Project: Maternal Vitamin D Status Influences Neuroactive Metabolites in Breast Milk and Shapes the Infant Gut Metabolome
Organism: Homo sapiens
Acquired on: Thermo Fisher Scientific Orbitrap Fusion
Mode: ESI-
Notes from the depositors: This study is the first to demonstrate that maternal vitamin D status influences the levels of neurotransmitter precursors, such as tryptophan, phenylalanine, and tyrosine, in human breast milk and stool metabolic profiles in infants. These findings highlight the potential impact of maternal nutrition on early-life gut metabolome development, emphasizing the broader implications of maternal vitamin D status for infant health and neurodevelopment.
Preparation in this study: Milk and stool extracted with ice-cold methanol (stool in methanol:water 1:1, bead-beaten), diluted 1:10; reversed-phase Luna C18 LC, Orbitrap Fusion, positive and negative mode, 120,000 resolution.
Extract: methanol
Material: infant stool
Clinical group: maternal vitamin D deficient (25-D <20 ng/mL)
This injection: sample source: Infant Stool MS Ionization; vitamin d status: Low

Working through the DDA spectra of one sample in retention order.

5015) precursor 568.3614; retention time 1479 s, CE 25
'568.361': 3.2 "C27H55NO9P- precursor"
'510.348': 2.9
'509.344': 32.3
'508.341': 36.3 "C25H51NO7P- (C2H4O2 lost)"
'284.268': 27.7
'283.264': 64.4 "C18H35O2-"
'224.069': 8.4 "C7H15NO5P-"
'202.889': 3.5
'202.114': 4.1
'202.107': 4.5
'202.101': 9.8
'202.079': 100.0
Result: Lipid: LPC 18:0 (C26H54NO7P, [M+HCOO]-).

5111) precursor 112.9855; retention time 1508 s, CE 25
'112.985': 8.4 "C2F3O2- precursor"
'101.953': 6.5
'101.016': 4.7
'74.888': 5.3
'69.072': 4.7
'68.995': 100.0 "CF3- (CO2 lost)"
Result: C2F3O2-; most likely C2HF3O2 as [M-H]-. No structure assigned. Likely class: Carboxylic acids and derivatives. (p = 0.98).
Chance of each structure for C2HF3O2 [M-H]-: Trifluoroacetic acid, O=C(O)C(F)(F)F (0.48); 2,2-difluoro-2-hydroxyacetyl fluoride, O=C(F)C(O)(F)F (0.09); difluoromethyl carbonofluoridate, O=C(F)OC(F)F (0.06); not listed (0.37)

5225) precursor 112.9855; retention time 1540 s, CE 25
'112.985': 9.1 "C2F3O2- precursor"
'104.986': 4.4
'82.111': 5.1
'70.913': 5.4
'68.995': 100.0 "CF3- (CO2 lost)"
Result: C2F3O2-; most likely C2HF3O2 as [M-H]-. No structure assigned. Likely class: Carboxylic acids and derivatives. (p = 0.98).
Chance of each structure for C2HF3O2 [M-H]-: Trifluoroacetic acid, O=C(O)C(F)(F)F (0.49); 2,2-difluoro-2-hydroxyacetyl fluoride, O=C(F)C(O)(F)F (0.10); difluoromethyl carbonofluoridate, O=C(F)OC(F)F (0.05); not listed (0.36)

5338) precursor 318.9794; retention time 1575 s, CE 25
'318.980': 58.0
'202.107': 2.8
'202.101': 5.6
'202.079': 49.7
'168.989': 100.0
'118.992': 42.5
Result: Unknown.

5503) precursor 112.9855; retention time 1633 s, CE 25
'112.986': 12.1 "C2F3O2- precursor"
'68.995': 100.0 "CF3- (CO2 lost)"
'66.053': 7.0
'55.927': 6.3
'54.989': 7.0
Result: C2F3O2-; most likely C2HF3O2 as [M-H]-. No structure assigned. Likely class: Carboxylic acids and derivatives. (p = 0.99).
Chance of each structure for C2HF3O2 [M-H]-: Trifluoroacetic acid, O=C(O)C(F)(F)F (0.48); 2,2-difluoro-2-hydroxyacetyl fluoride, O=C(F)C(O)(F)F (0.10); difluoromethyl carbonofluoridate, O=C(F)OC(F)F (0.05); not listed (0.37)
